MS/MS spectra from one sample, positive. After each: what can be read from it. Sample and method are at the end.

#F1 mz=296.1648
# high (30-100%)
58.0648 [C3H8N+], 219.0803 [C16H11O+ loss of C3H11NO], 251.1068 [C17H15O2+ loss of C2H7N]
# mid (5-30%)
191.0848 [C15H11+]
# low (0-5%)
88.9370, 195.0809 [C14H11O+], 236.0824, 253.1214 [C17H17O2+ loss of C2H5N], 296.1638 [C19H22NO2+ (precursor)]
ID: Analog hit: Magnoflorine | COc1ccc2c(c1O)-c1c(O)c(OC)cc3c1C(C2)[N+](C)(C)CC3 | [M]+ | delta -46.0055 | -CH2O2. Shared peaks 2, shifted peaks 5. Ion formula C19H22NO2+. The formula is firmer than the structure. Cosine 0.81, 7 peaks. Retention 311 s.

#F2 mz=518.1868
# high (30-100%)
85.0282 [C4H5O2+], 91.0540 [C7H7+], 97.0281 [C5H5O2+], 109.0282 [C6H5O2+], 127.0388 [C6H7O3+]
# mid (5-30%)
81.0332 [C5H5O+], 87.0074 [C3H3O3+], 99.0438 [C5H7O2+], 103.0390 [C4H7O3+], 105.0179 [C3H5O4+], 129.0180 [C5H5O4+], 145.0495 [C6H9O4+], 145.0647 [C10H9O+], 159.0286 [C6H7O5+], 213.0398 [C9H9O6+], 231.0504 [C9H11O7+]
# low (0-5%)
147.0283, 273.0626
ID: Likely formula C22H28O13 ([M+NH4]+, ion C22H32NO13+). Estimated probability 0.99. Retention 329 s.

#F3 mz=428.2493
# high (30-100%)
69.0332 [C4H5O+], 73.0282 [C3H5O2+], 85.0282 [C4H5O2+], 97.0281 [C5H5O2+]
# mid (5-30%)
87.0442 [C4H7O2+], 99.0437 [C5H7O2+], 109.0285 [C6H5O2+], 115.0388 [C5H7O3+], 127.0389 [C6H7O3+], 141.0910 [C8H13O2+], 145.0494 [C6H9O4+], 236.8079
# low (0-5%)
141.1574, 146.9885, 249.8662
ID: Likely formula C18H34O10 ([M+NH4]+, ion C18H38NO10+). Estimated probability 0.96. Retention 336 s.
Candidates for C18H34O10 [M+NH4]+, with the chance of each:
  CCCCCCCOC1OC(COC2OCC(O)C(O)C2O)C(O)C(O)C1O (in silico) (0.20)
  not listed (0.80)

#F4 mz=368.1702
# high (30-100%)
167.0701 [C9H11O3+]
# mid (5-30%)
114.0546 [C5H8NO2+], 142.0861 [C7H12NO2+], 209.0809 [C11H13O4+]
# low (0-5%)
69.0331, 86.0597, 87.0436, 96.0440, 97.0281, 107.0487, 115.0386, 121.0645, 143.0703, 160.0968, 177.0547 [C10H9O3+], 181.0859
ID: The ion is C18H26NO7+. Estimated probability 0.99. Retention 337 s.

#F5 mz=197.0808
# high (30-100%)
113.0231 [C5H5O3+ loss of C5H8O], 141.0181 [C6H5O4+ loss of C4H8]
# mid (5-30%)
71.0126 [C3H3O2+], 72.9368
# low (0-5%)
52.9399, 55.0543, 57.0694, 107.0852, 113.9636, 130.9816, 133.1008, 137.1124, 138.0677, 153.1384
ID: Likely formula C10H12O4 ([M+H]+, ion C10H13O4+). Estimated probability 0.89. Retention 339 s.

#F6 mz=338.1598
# high (30-100%)
114.0545 [C5H8NO2+], 137.0593 [C8H9O2+], 142.0860 [C7H12NO2+]
# mid (5-30%)
86.0596 [C4H8NO+], 179.0702 [C10H11O3+]
# low (0-5%)
68.0491, 69.0331, 70.0648, 87.0436, 96.0440, 97.0281, 115.0387, 143.0699, 151.0747, 160.0964
ID: The ion is C17H24NO6+. Estimated probability 0.99. Retention 339 s.

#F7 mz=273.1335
# high (30-100%)
67.0540 [C5H7+], 81.0696 [C6H9+], 123.1168 [C9H15+], 153.0184
# mid (5-30%)
62.9321, 72.8872, 85.0646 [C5H9O+], 87.0073 [C3H3O3+], 91.0540 [C7H7+], 95.0853 [C7H11+], 105.0696 [C8H9+], 109.0650 [C7H9O+], 109.1005 [C8H13+], 133.1014 [C10H13+], 147.0443 [C9H7O2+], 151.1115 [C10H15O+]
ID: Ion formula probably C13H21O6+. Estimated probability 0.55. Retention 346 s.

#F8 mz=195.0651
# high (30-100%)
180.0419 [C9H8O4+•], 195.0650 [C10H11O4+ (precursor)]
# mid (5-30%)
71.9401, 89.0597, 91.0542 [C7H7+], 103.0542 [C8H7+ loss of C2H4O4], 107.0488 [C7H7O+ loss of C3H4O3], 121.0650 [C8H9O+ loss of C2H2O3], 135.0439 [C8H7O2+ loss of C2H4O2], 149.0598 [C9H9O2+ loss of CH2O2], 152.0467 [C8H8O3+•], 153.0547 [C8H9O3+ loss of C2H2O], 177.0549 [C10H9O3+ loss of H2O]
# low (0-5%)
71.9291, 79.0541 [C6H7+], 117.0334 [C8H5O+ loss of C2H6O3], 121.0278 [C7H5O2+ loss of C3H6O2], 138.0659
ID: The ion is C10H11O4+. Estimated probability 0.99. Retention 351 s.

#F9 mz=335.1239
# high (30-100%)
69.0695 [C5H9+], 150.0546 [C8H8NO2+]
# mid (5-30%)
81.0694 [C6H9+], 97.0644 [C6H9O+], 122.0596 [C7H8NO+], 140.0705 [C7H10NO2+], 161.0829, 166.0498 [C8H8NO3+], 174.1279 [C12H16N+], 190.1221 [C12H16NO+], 200.1059 [C13H14NO+], 202.1226 [C13H16NO+], 218.1177 [C13H16NO2+], 228.1020 [C14H14NO2+], 246.1127 [C14H16NO3+ loss of C2H3NO3]
# low (0-5%)
138.0554, 212.7907, 233.1242
ID: The ion is C16H19N2O6+. Estimated probability 0.95. Retention 355 s.

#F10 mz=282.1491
# high (30-100%)
234.1038 [C17H14O+•], 235.0751, 250.0986 [C17H14O2+•], 265.1221 [C18H17O2+ loss of NH3]
# mid (5-30%)
134.0957 [C9H12N+], 203.0849 [C16H11+ loss of C2H9NO2], 205.1009 [C16H13+ loss of C2H7NO2], 218.0725 [C16H10O+•], 219.0806 [C16H11O+ loss of C2H9NO], 221.0597, 221.0959 [C16H13O+ loss of C2H7NO], 233.0954 [C17H13O+ loss of CH7NO], 236.0831 [C16H12O2+•]
# low (0-5%)
190.0775, 191.0855, 207.0797, 222.1049, 235.1137
ID: Likely formula C18H19NO2 ([M+H]+, ion C18H20NO2+). Estimated probability 0.98. Retention 358 s.
Candidates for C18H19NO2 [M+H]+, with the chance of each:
  N-Nornuciferine hydrochloride(4846-19-9 free base), COc1cc2c3c(c1OC)-c1ccccc1CC3NCC2 (0.30)
  not listed (0.70)

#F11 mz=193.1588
# high (30-100%)
81.0696 [C6H9+], 93.0696 [C7H9+], 95.0853 [C7H11+ loss of C6H10O], 105.0696 [C8H9+ loss of C5H12O], 107.0853 [C8H11+ loss of C5H10O], 119.0854 [C9H11+ loss of C4H10O], 133.1011 [C10H13+ loss of C3H8O]
# mid (5-30%)
55.0541 [C4H7+], 67.0540 [C5H7+], 69.0696 [C5H9+], 71.0490 [C4H7O+], 79.0540 [C6H7+], 91.0540 [C7H7+], 109.1010 [C8H13+ loss of C5H8O], 133.0285, 133.0648, 135.1168 [C10H15+ loss of C3H6O], 175.1483 [C13H19+ loss of H2O]
ID: The ion is C13H21O+. Estimated probability 0.99. Retention 360 s.

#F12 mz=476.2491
# high (30-100%)
119.0854 [C9H11+], 133.1010 [C10H13+], 175.1482 [C13H19+]
# mid (5-30%)
85.0282 [C4H5O2+], 95.0854 [C7H11+], 127.0388 [C6H7O3+], 135.1168 [C10H15+], 193.1586 [C13H21O+]
# low (0-5%)
69.0333, 81.0697, 87.0074, 97.0283 [C5H5O2+], 99.0439, 99.0802 [C6H11O+], 105.0181, 109.0282, 123.1167, 159.0288
ID: Likely formula C22H34O10 ([M+NH4]+, ion C22H38NO10+). Estimated probability 0.98. Retention 360 s.

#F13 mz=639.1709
# high (30-100%)
175.0387 [C10H7O3+], 207.0649 [C11H11O4+]
# mid (5-30%)
119.0490 [C8H7O+], 147.0437 [C9H7O2+], 283.0602 [C16H11O5+], 295.0605 [C17H11O5+], 313.0696 [C17H13O6+], 337.0700 [C19H13O6+]
# low (0-5%)
181.2139, 271.0582
ID: The ion is C32H31O14+. Estimated probability 1.00. Retention 367 s.

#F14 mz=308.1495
# high (30-100%)
98.0598 [C5H8NO+], 116.0704 [C5H10NO2+]
# mid (5-30%)
151.0754 [C9H11O2+], 193.0860 [C11H13O3+]
# low (0-5%)
69.0331, 70.0648
ID: The ion is C16H22NO5+. Estimated probability 1.00. Retention 377 s.

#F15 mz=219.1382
# high (30-100%)
107.0854 [C8H11+], 135.0804 [C9H11O+ loss of C5H8O]
# mid (5-30%)
55.0541 [C4H7+], 55.9343, 79.0540 [C6H7+], 83.0489 [C5H7O+], 91.0540 [C7H7+], 93.0696 [C7H9+], 105.0696 [C8H9+], 109.0646 [C7H9O+], 117.0695 [C9H9+], 119.0853 [C9H11+], 121.1011 [C9H13+ loss of C5H6O2], 131.0854 [C10H11+ loss of C4H8O2], 133.1013 [C10H13+ loss of C4H6O2], 145.1011 [C11H13+ loss of C3H6O2], 167.9463
# low (0-5%)
69.0333 [C4H5O+]
ID: The ion is C14H19O2+. Estimated probability 1.00. Retention 381 s.

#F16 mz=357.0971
# high (30-100%)
177.0547 [C10H9O3+], 180.0781 [C10H12O3+•]
# mid (5-30%)
148.0518, 165.0546 [C9H9O3+], 167.0701 [C9H11O3+], 176.0468, 207.0653 [C11H11O4+], 208.0730 [C11H12O4+•]
# low (0-5%)
91.0542, 135.0436, 137.0598, 146.0365, 147.0440 [C9H7O2+], 149.0597, 150.0315, 161.0594, 175.0390, 193.0495 [C10H9O4+]
ID: Ion formula probably C19H17O7+. Estimated probability 0.59. Retention 381 s.

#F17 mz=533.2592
# high (30-100%)
85.0281 [C4H5O2+], 127.0388 [C6H7O3+], 191.1430 [C13H19O+]
# mid (5-30%)
81.0332 [C5H5O+], 97.0282 [C5H5O2+], 99.0440 [C5H7O2+], 123.0801 [C8H11O+], 135.0804 [C9H11O+], 145.0492 [C6H9O4+], 165.1277 [C11H17O+], 193.1591 [C13H21O+]
ID: The ion is C25H41O12+. Estimated probability 0.98. Retention 391 s.

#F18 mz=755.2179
# high (30-100%)
175.0388 [C10H7O3+], 207.0653 [C11H11O4+]
# mid (5-30%)
147.0439 [C9H7O2+], 153.8179, 186.1810, 255.9370, 272.8339, 283.3240, 313.0706 [C17H13O6+], 327.1658, 337.0699 [C19H13O6+], 379.0847, 459.1011, 544.9053
# low (0-5%)
115.9108
ID: Likely formula C37H38O17 ([M+H]+, ion C37H39O17+). Estimated probability 0.95. Retention 392 s.

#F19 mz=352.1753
# high (30-100%)
114.0547 [C5H8NO2+], 123.0438 [C7H7O2+], 151.0388 [C8H7O3+], 151.0753 [C9H11O2+]
# mid (5-30%)
95.0488 [C6H7O+], 141.0545 [C7H9O3+], 142.0861 [C7H12NO2+], 152.0468, 155.0698 [C8H11O3+], 169.0499 [C8H9O4+], 179.0340 [C9H7O4+], 193.0858 [C11H13O3+], 195.0650 [C10H11O4+], 197.0444 [C9H9O5+], 207.0290 [C10H7O5+], 211.0604 [C10H11O5+], 225.0400, 239.0554 [C11H11O6+]
ID: Likely formula C18H25NO6 ([M+H]+, ion C18H26NO6+). Estimated probability 0.92. Retention 396 s.

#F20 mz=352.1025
# high (30-100%)
95.0488 [C6H7O+], 114.0547 [C5H8NO2+], 123.0438 [C7H7O2+], 151.0388 [C8H7O3+], 151.0753 [C9H11O2+]
# mid (5-30%)
141.0545 [C7H9O3+], 142.0861 [C7H12NO2+], 152.0465 [C8H8O3+•], 155.0699 [C8H11O3+], 169.0499 [C8H9O4+], 179.0340 [C9H7O4+], 193.0859 [C11H13O3+], 195.0654 [C10H11O4+], 197.0446 [C9H9O5+], 207.0287 [C10H7O5+], 211.0603 [C10H11O5+], 225.0399 [C10H9O6+], 239.0555 [C11H11O6+]
ID: The ion is C16H18NO8+. Estimated probability 0.98. Retention 396 s.

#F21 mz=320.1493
# high (30-100%)
98.0599 [C5H8NO+]
# mid (5-30%)
114.0549 [C5H8NO2+], 119.0492 [C8H7O+], 147.0441 [C9H7O2+], 175.0393 [C10H7O3+], 179.0707 [C10H11O3+], 181.0862 [C10H13O3+], 207.0656 [C11H11O4+]
# low (0-5%)
80.0494 [C5H6N+], 91.0544, 151.0753
ID: The ion is C17H22NO5+. Estimated probability 0.99. Retention 399 s.
Candidates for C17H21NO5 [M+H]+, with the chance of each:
  Dihydropiplartine, COc1cc(CCC(=O)N2CCC=CC2=O)cc(OC)c1OC (0.13)
  not listed (0.87)

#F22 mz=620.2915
# high (30-100%)
109.0280 [C6H5O2+], 119.0852 [C9H11+], 127.0387 [C6H7O3+], 133.1009 [C10H13+], 175.1481 [C13H19+]
# mid (5-30%)
81.0331 [C5H5O+], 85.0282 [C4H5O2+], 87.0074 [C3H3O3+], 95.0856 [C7H11+], 97.0281 [C5H5O2+], 99.0438 [C5H7O2+], 105.0181 [C3H5O4+], 129.0183 [C5H5O4+], 135.1167 [C10H15+], 145.0495 [C6H9O4+], 159.0282 [C6H7O5+], 231.0504 [C9H11O7+]
# low (0-5%)
193.1586 [C13H21O+]
ID: Likely formula C28H42O14 ([M+NH4]+, ion C28H46NO14+). Estimated probability 0.99. Retention 400 s.

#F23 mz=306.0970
# high (30-100%)
133.0284 [C8H5O2+], 161.0232 [C9H5O3+], 193.0495 [C10H9O4+]
# mid (5-30%)
98.0600 [C5H8NO+], 105.0335 [C7H5O+], 137.0598 [C8H9O2+], 165.0547 [C9H9O3+], 167.0704 [C9H11O3+], 209.0810 [C11H13O4+ loss of C4H3NO2]
# low (0-5%)
91.0542, 114.0550, 119.0492, 147.0440, 148.0521, 151.0389, 175.0390, 176.0469, 194.0572
ID: Likely formula C15H15NO6 ([M+H]+, ion C15H16NO6+). Estimated probability 0.76. Retention 406 s.

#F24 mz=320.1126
# high (30-100%)
119.0489 [C8H7O+], 147.0439 [C9H7O2+], 175.0389 [C10H7O3+], 207.0651 [C11H11O4+]
# mid (5-30%)
91.0540 [C7H7+]
# low (0-5%)
129.0334, 148.0474, 157.0395, 176.0426, 179.0699, 208.0687
ID: The ion is C16H18NO6+. Estimated probability 1.00. Retention 413 s.

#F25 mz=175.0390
# high (30-100%)
91.0541 [C7H7+ loss of C3O3]
# mid (5-30%)
53.9390, 55.9343, 65.0384, 89.0386 [C7H5+ loss of C3H2O3], 92.9041, 119.0491 [C8H7O+ loss of C2O2], 133.1016
# low (0-5%)
87.0437, 95.0483, 104.0253, 107.0159, 119.0854, 133.0841
ID: The ion is C10H7O3+. Estimated probability 1.00. Retention 413 s.

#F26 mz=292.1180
# high (30-100%)
114.0546 [C5H8NO2+], 137.0595 [C8H9O2+]
# mid (5-30%)
69.0332 [C4H5O+], 179.0702 [C10H11O3+]
# low (0-5%)
68.0491, 71.0488, 86.0597, 150.0673, 151.0718, 164.0466
ID: Likely formula C15H17NO5 ([M+H]+, ion C15H18NO5+). Estimated probability 0.88. Retention 417 s.
Candidates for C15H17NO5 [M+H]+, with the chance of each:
  COc1cc(CCC(=O)N2CCC3OC3C2=O)ccc1O (0.25)
  COc1ccc(CCC(=O)N2CCC3OC3C2=O)cc1O (in silico) (0.04)
  not listed (0.71)

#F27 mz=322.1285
# high (30-100%)
114.0548 [C5H8NO2+], 167.0702 [C9H11O3+]
# mid (5-30%)
148.0517, 176.0469, 194.0573, 209.0809 [C11H13O4+]
# low (0-5%)
69.0333, 107.0490, 121.0646, 149.0589, 177.0547 [C10H9O3+], 181.0850
ID: Ion formula probably C16H20NO6+. Another ion of the same compound would help confirm this. Estimated probability 0.64. Retention 430 s.

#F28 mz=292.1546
# high (30-100%)
84.0804 [C5H10N+], 167.0701 [C9H11O3+]
# mid (5-30%)
114.0546 [C5H8NO2+], 137.0595 [C8H9O2+], 179.0703 [C10H11O3+]
# low (0-5%)
69.0331, 107.0487, 121.0646, 126.0910, 177.0549, 181.0853
ID: Ion formula probably C16H22NO4+. Estimated probability 0.65. Retention 433 s.

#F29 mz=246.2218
# high (30-100%)
108.0806 [C7H10N+], 246.2217 [C17H28N+ (precursor)]
# mid (5-30%)
81.0697 [C6H9+], 93.0697 [C7H9+], 95.0854 [C7H11+], 105.0697 [C8H9+], 107.0854 [C8H11+], 109.1010 [C8H13+], 110.0963 [C7H12N+], 119.0854 [C9H11+], 133.1011 [C10H13+], 145.1012 [C11H13+], 147.1168 [C11H15+ loss of C6H13N], 152.1432 [C10H18N+ loss of C7H10], 159.1165 [C12H15+ loss of C5H13N], 189.1637 [C14H21+ loss of C3H7N], 203.1668 [C14H21N+•], 204.1746 [C14H22N+ loss of C3H6]
ID: The ion is C17H28N+. Estimated probability 0.99. Retention 442 s.

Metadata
Organism or sample type: Piper
MS platform: Orbitrap ID-X
Preparation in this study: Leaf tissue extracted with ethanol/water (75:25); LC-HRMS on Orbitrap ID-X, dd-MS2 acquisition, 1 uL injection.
Material: leaf
Method: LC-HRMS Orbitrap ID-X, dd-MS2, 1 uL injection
Extract: ethanol/water 75:25
Title: Piper Plants LC-HRMS Screening
